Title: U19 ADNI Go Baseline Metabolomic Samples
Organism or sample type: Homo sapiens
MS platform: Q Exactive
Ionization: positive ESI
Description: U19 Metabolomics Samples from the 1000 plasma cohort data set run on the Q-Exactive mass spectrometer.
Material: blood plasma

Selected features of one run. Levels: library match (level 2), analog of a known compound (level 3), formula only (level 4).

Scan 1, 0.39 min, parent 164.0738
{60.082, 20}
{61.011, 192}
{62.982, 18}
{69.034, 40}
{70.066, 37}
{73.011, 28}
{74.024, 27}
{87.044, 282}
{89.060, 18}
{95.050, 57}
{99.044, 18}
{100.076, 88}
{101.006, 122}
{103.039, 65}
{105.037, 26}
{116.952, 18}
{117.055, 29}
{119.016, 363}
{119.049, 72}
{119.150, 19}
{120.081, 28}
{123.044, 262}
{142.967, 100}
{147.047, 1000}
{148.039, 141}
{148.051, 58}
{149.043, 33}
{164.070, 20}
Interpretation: Composition C6H14NO2S+; not identified further. Likely class: Carboxylic acids and derivatives. Estimated probability 1.00.

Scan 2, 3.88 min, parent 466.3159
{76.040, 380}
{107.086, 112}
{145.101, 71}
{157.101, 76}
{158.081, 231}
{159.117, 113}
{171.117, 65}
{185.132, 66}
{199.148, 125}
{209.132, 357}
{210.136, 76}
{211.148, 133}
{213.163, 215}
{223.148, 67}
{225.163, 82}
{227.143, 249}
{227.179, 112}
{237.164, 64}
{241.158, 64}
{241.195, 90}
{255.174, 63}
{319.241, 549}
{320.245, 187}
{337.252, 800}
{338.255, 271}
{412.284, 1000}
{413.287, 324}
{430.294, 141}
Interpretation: C26H43NO6, seen as [M+H]+. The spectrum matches glycocholic acid, CC(CCC(=O)NCC(=O)O)C1CCC2C3C(O)CC4CC(O)CCC4(C)C3CC(O)C12C (MSI level 2). A positional isomer or stereoisomer could give the same spectrum. Compound class: Lipids and lipid-like molecules > Steroids and steroid derivatives.

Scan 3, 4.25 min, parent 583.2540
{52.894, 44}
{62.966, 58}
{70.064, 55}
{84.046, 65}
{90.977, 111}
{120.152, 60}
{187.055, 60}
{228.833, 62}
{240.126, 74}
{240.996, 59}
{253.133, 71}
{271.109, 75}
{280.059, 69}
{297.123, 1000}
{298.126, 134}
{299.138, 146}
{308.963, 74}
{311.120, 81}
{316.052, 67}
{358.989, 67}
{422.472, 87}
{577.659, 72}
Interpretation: Composition C33H35N4O6+; not identified further. Estimated probability 0.95.
Ranked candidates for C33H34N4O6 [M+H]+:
  C=CC1=C(C)C(=O)NC1=Cc1[nH]c(Cc2[nH]c3c(c2CCC(=O)O)C(C)C2=C(C=C)C(=O)NC2=C3)c(CCC(=O)O)c1C (0.07)
  COc1cn2c(c(Cc3c4n(cc(OC)c3=O)-c3c(ccnc3CC(C)C)C4O)c1=O)C(=O)c1ccnc(CC(C)C)c1-2 (in silico) (0.05)
  COc1cc2c(cc1OCCCOc1cc3c(cc1OC)C(=O)N1C=C(C4CC4)CC1C=N3)N=CC1CC(C)=CN1C2=O (0.04)
  other (0.84)

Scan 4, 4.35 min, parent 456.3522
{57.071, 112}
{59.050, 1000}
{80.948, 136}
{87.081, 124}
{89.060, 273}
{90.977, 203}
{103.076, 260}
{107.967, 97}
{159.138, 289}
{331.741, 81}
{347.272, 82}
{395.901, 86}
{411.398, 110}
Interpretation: Ion C22H50NO8+, likely [M+NH4]+ of C22H46O8; structure open. Likely class: Organooxygen compounds. Estimated probability 0.90.

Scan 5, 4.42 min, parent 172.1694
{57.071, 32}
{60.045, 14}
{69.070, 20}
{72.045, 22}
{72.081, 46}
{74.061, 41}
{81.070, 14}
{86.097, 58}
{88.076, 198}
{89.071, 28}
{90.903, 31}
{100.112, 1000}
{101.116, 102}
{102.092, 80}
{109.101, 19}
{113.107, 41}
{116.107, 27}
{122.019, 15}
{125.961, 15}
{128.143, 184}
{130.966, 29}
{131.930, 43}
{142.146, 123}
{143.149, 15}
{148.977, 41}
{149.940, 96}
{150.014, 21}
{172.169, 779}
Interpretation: Ion C10H22NO+, likely [M+H]+ of C10H21NO; structure open. Estimated probability 0.93.
Ranked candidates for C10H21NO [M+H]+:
  N,N-Dimethyloctanamide, CCCCCCCC(=O)N(C)C (0.08)
  N-pentylpentanamide, CCCCCNC(=O)CCCC (0.05)
  Decanamide, CCCCCCCCCC(N)=O (0.05)
  other (0.82)

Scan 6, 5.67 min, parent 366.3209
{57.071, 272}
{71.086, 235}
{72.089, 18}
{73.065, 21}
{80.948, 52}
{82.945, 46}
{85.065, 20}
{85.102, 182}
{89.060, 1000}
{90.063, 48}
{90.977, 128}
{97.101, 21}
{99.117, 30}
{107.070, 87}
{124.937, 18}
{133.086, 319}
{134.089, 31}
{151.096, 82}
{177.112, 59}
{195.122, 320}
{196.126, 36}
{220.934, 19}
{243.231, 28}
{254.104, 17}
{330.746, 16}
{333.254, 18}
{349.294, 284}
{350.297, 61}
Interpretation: Ion C19H44NO5+, likely [M+NH4]+ of C19H40O5; structure open. Likely class: Organooxygen compounds. Estimated probability 0.96.
Ranked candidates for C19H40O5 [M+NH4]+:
  2-[2-[2-(2-undecoxyethoxy)ethoxy]ethoxy]ethanol, CCCCCCCCCCCOCCOCCOCCOCCO (0.49)
  other (0.51)
